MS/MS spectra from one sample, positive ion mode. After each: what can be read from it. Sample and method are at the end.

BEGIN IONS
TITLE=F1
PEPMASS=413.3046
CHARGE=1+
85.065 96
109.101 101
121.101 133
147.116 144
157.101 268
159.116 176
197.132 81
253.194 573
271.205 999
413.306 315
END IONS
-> The ion is C27H41O3+. Eluted at 175 s.
Fragment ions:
413.306 C27H41O3+ (precursor)
271.205 C19H27O+
253.194 C19H25+
197.132 C15H17+
159.116 C12H15+
157.101 C12H13+
147.116 C11H15+
121.101 C9H13+
109.101 C8H13+
85.065 C5H9O+

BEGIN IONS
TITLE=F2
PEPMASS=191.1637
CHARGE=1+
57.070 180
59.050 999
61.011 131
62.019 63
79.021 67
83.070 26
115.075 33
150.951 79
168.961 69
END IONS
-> Likely formula C10H22O3 ([M+H]+, ion C10H23O3+). Eluted at 155 s.
Fragment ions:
59.050 C3H7O+
57.070 C4H9+
Ranked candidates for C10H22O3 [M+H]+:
0.06 3-(3-butoxypropoxy)propan-1-ol, CCCCOCCCOCCCO (in silico)
0.05 1-(1-butoxypropan-2-yloxy)propan-2-ol, CCCCOCC(C)OCC(C)O
0.89 none of these

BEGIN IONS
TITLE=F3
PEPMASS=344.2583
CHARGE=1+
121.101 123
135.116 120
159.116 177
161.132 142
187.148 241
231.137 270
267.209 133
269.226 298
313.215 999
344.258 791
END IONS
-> The ion is C22H34NO2+. Eluted at 160 s.
Fragment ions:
344.258 C22H34NO2+ (precursor)
313.215 C21H29O2+
269.226 C20H29+
267.209 C20H27+
231.137 C15H19O2+
187.148 C14H19+
161.132 C12H17+
159.116 C12H15+
135.116 C10H15+
121.101 C9H13+

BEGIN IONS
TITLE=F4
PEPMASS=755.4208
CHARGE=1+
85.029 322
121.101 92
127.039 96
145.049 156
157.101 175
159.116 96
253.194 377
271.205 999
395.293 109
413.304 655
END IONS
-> The ion is C39H63O14+. Eluted at 175 s.
Fragment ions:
413.304 C27H41O3+
395.293 C27H39O2+
271.205 C19H27O+
253.194 C19H25+
159.116 C12H15+
157.101 C12H13+
145.049 C6H9O4+
127.039 C6H7O3+
121.101 C9H13+
85.029 C4H5O2+

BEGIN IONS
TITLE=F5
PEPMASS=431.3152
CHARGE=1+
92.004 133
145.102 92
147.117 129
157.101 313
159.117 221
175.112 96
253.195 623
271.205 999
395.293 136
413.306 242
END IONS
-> The ion is C27H43O4+. Another ion of the same compound would help confirm this. Eluted at 176 s.
Fragment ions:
413.306 C27H41O3+
395.293 C27H39O2+
271.205 C19H27O+
253.195 C19H25+
175.112 C12H15O+
159.117 C12H15+
157.101 C12H13+
147.117 C11H15+
145.102 C11H13+

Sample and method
Mass spectrometer: LTQ Orbitrap
Preparation in this study: Purified compounds analysed on an LTQ Orbitrap in positive mode.
Study design: A library of purified natural compounds of plant origin from a pharmaceutical natural products collection, run as standards for MS/MS spectral library building. No experimental comparison is designed.
Run type: standard
Method: LTQ Orbitrap, positive mode
Material: purified plant natural compounds
Title: MSMS-Chooser-[PF077-STDS-01]
Accession: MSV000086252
